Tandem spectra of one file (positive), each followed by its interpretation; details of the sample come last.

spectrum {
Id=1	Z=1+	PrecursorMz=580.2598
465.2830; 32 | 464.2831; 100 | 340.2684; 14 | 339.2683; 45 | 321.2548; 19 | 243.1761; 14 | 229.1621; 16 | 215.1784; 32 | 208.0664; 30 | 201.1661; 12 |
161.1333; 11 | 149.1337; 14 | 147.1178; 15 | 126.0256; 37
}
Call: C26H45NO9S2, [M+H]+, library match (level 2). SMILES OS(=O)(=O)OC1CCC2(C)C(CCC3C2CC(O)C2(C)C(C(C)CCC(=O)NCCS(=O)(=O)O)CCC32)C1. Retention 239 s.
Fragment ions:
- 147.1178 C11H15+
- 149.1337 C11H17+
- 161.1333 C12H17+
- 201.1661 C12H25S+
- 215.1784 C16H23+
- 229.1621 C13H25OS+
- 321.2548 C24H33+
- 340.2684 C20H38NOS+

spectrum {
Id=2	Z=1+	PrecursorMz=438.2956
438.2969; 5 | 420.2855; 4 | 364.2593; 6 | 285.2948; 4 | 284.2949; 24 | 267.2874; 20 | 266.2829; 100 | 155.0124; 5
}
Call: Level 3: C21H44NO6P | [M+H]+ | LPE O-16:1 or isomer. Retention 362 s.
Fragment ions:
- 266.2829 C18H36N+
- 284.2949 C18H38NO+
- 364.2593 C18H39NO4P+ (loss of C3H6O2)
- 420.2855 C21H43NO5P+ (loss of H2O)
- 438.2969 precursor

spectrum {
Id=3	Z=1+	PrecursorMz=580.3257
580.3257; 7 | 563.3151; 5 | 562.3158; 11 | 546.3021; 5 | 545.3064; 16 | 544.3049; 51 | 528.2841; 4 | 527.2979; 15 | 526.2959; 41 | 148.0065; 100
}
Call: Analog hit: a known compound | CC(CCC(O)C(C)C(=O)NCCS(=O)(=O)O)C1CCC2C3C(O)CC4CC(O)CCC4(C)C3CC(O)C12C | [M+Na]+ | delta -15.9949 | -O. So [M+Na]+ of C29H51NO7S. Treat the relationship as a lead only. Retention 295 s.
Fragment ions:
- 148.0065 C4H6NO3S+
- 562.3158 C29H49NNaO6S+ (loss of H2O)
- 580.3257 precursor

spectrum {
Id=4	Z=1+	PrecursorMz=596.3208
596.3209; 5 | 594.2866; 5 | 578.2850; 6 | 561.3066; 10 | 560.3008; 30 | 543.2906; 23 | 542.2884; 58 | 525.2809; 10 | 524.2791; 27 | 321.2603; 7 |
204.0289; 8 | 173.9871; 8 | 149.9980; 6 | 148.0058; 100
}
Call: C29H51NO8S, [M+Na]+: CC(CCC(O)C(C)C(=O)NCCS(=O)(=O)O)C1CCC2C3C(O)CC4CC(O)CCC4(C)C3CC(O)C12C or an isomer (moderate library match). Retention 235 s.
Fragment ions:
- 148.0058 C4H6NO3S+
- 149.9980 C5H5NNaOS+
- 596.3209 precursor

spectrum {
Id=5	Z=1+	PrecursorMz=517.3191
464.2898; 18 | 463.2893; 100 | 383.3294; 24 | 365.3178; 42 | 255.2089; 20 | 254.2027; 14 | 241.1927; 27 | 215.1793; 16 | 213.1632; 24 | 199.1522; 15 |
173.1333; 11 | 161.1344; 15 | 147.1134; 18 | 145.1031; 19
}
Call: Likely formula C27H48O7S ([M+H]+, ion C27H49O7S+). Retention 327 s.
Structure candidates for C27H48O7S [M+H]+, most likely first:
- CC(CCCC(C)C1CCC2C3C(O)CC4CC(O)CCC4(C)C3CC(O)C12C)COS(=O)(=O)O (in silico), p=13%
- other, p=87%
Fragment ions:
- 145.1031 C8H17S+
- 161.1344 C9H21S+
- 173.1333 C13H17+
- 199.1522 C12H23S+
- 213.1632 C16H21+
- 215.1793 C16H23+
- 241.1927 C18H25+
- 255.2089 C19H27+
- 463.2893 C27H43O4S+ (loss of 3 H2O)

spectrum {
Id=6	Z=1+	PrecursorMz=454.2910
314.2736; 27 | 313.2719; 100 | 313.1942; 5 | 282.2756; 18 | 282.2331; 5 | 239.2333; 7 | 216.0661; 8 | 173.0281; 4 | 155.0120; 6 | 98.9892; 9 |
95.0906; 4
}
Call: Fragments are those of a lysophosphatidylethanolamine. Mass fits LPE 16:0, C21H44NO7P, as [M+H]+. Retention 350 s.
Fragment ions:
- 313.2719 C19H37O3+

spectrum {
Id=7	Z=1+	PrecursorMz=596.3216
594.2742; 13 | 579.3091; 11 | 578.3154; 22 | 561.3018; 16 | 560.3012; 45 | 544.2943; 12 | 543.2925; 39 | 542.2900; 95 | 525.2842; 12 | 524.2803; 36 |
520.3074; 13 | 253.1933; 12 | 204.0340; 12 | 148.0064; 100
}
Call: C29H51NO8S, [M+Na]+, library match (level 2). SMILES CC(C(=O)NCCS(=O)(=O)O)C(O)CCC(C)C1CCC2C3C(O)CC4CC(O)CCC4(C)C3CC(O)C12C. Retention 260 s.
Fragment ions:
- 148.0064 C4H6NO3S+
- 204.0340 C7H10NO4S+
- 578.3154 C29H49NNaO7S+ (loss of H2O)

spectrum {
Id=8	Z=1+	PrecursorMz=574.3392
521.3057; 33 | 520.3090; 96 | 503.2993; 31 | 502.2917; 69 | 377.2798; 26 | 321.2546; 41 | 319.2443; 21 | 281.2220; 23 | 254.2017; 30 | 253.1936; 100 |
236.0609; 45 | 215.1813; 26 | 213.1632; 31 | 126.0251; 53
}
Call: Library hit: CC(CCC(O)C(C)C(=O)NCCS(=O)(=O)O)C1CCC2C3C(O)CC4CC(O)CCC4(C)C3CC(O)C12C; C29H51NO8S; [M+H]+. Retention 280 s.
Fragment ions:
- 213.1632 C16H21+
- 215.1813 C13H27S+
- 253.1936 C19H25+
- 377.2798 C27H37O+
- 503.2993 C26H47O7S+ (loss of C3H5NO)
- 520.3090 C29H46NO5S+ (loss of 3 H2O)

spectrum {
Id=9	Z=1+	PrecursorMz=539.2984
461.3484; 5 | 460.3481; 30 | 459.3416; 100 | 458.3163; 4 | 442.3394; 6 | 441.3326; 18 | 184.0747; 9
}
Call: Likely formula C27H48O7S ([M+Na]+, ion C27H48NaO7S+). Retention 326 s.
Fragment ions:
- 441.3326 C27H46NaO3+ (loss of H2O4S)
- 459.3416 C27H48NaO4+ (loss of SO3)

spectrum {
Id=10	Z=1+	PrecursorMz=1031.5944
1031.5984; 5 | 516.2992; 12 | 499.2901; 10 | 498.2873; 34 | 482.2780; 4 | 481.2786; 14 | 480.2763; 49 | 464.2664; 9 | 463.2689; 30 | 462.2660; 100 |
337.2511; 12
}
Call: Ion formula C52H91N2O14S2+; adduct and structure open. Retention 256 s.

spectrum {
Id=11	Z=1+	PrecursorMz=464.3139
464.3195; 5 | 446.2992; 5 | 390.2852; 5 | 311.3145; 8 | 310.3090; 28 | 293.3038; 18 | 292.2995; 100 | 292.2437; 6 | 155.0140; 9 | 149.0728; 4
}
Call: Likely formula C23H46NO6P ([M+H]+, ion C23H47NO6P+). Likely class: Glycerophospholipids. Retention 370 s.
Structure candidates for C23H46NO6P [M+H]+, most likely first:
- CCCCCC=CCC=CCCCCCCCCNCCOP(=O)(O)OCC(O)CO (in silico), p=14%
- other, p=86%
Fragment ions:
- 292.2995 C20H38N+
- 310.3090 C20H40NO+
- 446.2992 C23H45NO5P+ (loss of H2O)

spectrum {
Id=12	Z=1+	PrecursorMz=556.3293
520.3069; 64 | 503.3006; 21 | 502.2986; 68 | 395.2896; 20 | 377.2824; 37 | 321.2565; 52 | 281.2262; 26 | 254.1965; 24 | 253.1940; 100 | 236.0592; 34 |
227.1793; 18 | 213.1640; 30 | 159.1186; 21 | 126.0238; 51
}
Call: Ion formula C29H50NO7S+; adduct and structure open. Retention 262 s.
Fragment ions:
- 159.1186 C9H19S+
- 213.1640 C16H21+
- 227.1793 C17H23+
- 236.0592 C8H14NO5S+
- 253.1940 C19H25+
- 281.2262 C21H29+
- 377.2824 C27H37O+
- 502.2986 C29H44NO4S+ (loss of 3 H2O)
- 520.3069 C29H46NO5S+ (loss of 2 H2O)

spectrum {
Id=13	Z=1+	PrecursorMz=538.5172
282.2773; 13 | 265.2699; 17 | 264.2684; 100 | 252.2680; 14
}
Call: Cer 18:1;O2/16:0, C34H67NO3, [M+H]+; ceramide by its class-specific fragments. Retention 563 s.
Fragment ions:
- 252.2680 C17H34N+
- 264.2684 C18H34N+
- 282.2773 C18H36NO+

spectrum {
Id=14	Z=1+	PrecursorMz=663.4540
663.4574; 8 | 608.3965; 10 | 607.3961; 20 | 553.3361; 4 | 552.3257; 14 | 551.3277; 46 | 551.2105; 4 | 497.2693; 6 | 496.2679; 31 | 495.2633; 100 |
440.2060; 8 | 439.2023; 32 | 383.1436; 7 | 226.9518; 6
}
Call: Neutral formula C42H63O4P ([M+H]+); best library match Tris(2,4-di-tert-butylphenyl)phosphate, SMILES CC(C)(C)c1ccc(OP(=O)(Oc2ccc(C(C)(C)C)cc2C(C)(C)C)Oc2ccc(C(C)(C)C)cc2C(C)(C)C)c(C(C)(C)C)c1. Retention 588 s.
Fragment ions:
- 383.1436 C22H24O4P+
- 439.2023 C26H32O4P+
- 495.2633 C30H40O4P+
- 551.3277 C34H48O4P+
- 663.4574 precursor

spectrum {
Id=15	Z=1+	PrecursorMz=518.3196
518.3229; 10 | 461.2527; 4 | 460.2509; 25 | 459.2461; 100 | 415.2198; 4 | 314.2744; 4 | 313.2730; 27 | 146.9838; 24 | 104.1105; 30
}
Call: [M+Na]+ of LPC 16:0, C24H50NO7P. Retention 353 s.
Fragment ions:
- 146.9838 C4H4O4P+
- 313.2730 C19H37O3+
- 415.2198 C19H37NaO6P+
- 459.2461 C21H41NaO7P+ (loss of C3H9N)
- 518.3229 precursor

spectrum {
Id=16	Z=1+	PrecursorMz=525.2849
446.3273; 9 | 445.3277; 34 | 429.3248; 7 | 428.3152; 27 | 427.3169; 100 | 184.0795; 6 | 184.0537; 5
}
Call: Likely formula C26H46O7S ([M+Na]+, ion C26H46NaO7S+). Retention 311 s.
Fragment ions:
- 427.3169 C26H44NaO3+ (loss of H2O4S)
- 445.3277 C26H46NaO4+ (loss of SO3)

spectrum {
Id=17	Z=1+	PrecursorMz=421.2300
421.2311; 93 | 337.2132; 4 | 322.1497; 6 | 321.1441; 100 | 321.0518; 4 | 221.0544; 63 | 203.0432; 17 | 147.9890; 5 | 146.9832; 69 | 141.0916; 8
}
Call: Likely formula C18H39O7P ([M+Na]+, ion C18H39NaO7P+). Retention 372 s.
Structure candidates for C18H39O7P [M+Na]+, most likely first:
- Tri(butoxyethyl)phosphate, CCCCOCCOP(=O)(OCCOCCCC)OCCOCCCC, p=17%
- other, p=83%
Fragment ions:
- 141.0916 C8H13O2+
- 146.9832 C4H4O4P+
- 203.0432 C6H13NaO4P+
- 221.0544 C6H15NaO5P+
- 321.1441 C12H27NaO6P+
- 337.2132 C16H34O5P+ (loss of C2H5NaO2)
- 421.2311 precursor

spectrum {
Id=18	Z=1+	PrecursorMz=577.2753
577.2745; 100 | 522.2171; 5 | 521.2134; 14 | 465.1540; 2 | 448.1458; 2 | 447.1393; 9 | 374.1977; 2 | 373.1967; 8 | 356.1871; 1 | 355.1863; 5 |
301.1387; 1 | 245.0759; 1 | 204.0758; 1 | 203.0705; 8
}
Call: Likely formula C32H42O8 ([M+Na]+, ion C32H42NaO8+). Retention 460 s.
Fragment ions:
- 203.0705 C12H11O3+
- 245.0759 C12H14NaO4+
- 301.1387 C16H22NaO4+
- 355.1863 C20H28NaO4+
- 447.1393 C24H24NaO7+
- 465.1540 C24H26NaO8+
- 521.2134 C28H34NaO8+ (loss of C4H8)
- 577.2745 precursor

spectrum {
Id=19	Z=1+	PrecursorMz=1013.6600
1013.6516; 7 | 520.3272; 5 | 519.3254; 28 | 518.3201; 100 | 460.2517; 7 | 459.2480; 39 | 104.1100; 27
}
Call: Ion formula C48H100N2NaO14P2+; adduct and structure open. Retention 354 s.

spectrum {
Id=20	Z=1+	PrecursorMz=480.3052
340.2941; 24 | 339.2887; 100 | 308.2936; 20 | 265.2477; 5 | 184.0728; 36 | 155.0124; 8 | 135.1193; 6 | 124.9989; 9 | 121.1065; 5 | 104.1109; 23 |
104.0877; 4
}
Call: Ion formula C23H47NO7P+; adduct and structure open. Retention 359 s.
Fragment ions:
- 124.9989 C2H6O4P+
- 184.0728 C5H15NO4P+
- 308.2936 C20H38NO+
- 339.2887 C21H39O3+

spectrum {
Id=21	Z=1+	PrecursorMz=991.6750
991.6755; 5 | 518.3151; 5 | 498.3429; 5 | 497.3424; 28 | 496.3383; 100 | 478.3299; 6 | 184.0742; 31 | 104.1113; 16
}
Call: Ion formula C48H101N2O14P2+; adduct and structure open. Likely class: Glycerophospholipids. Retention 353 s.

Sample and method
Source given for the study: animalia
Acquired on: maXis
Preparation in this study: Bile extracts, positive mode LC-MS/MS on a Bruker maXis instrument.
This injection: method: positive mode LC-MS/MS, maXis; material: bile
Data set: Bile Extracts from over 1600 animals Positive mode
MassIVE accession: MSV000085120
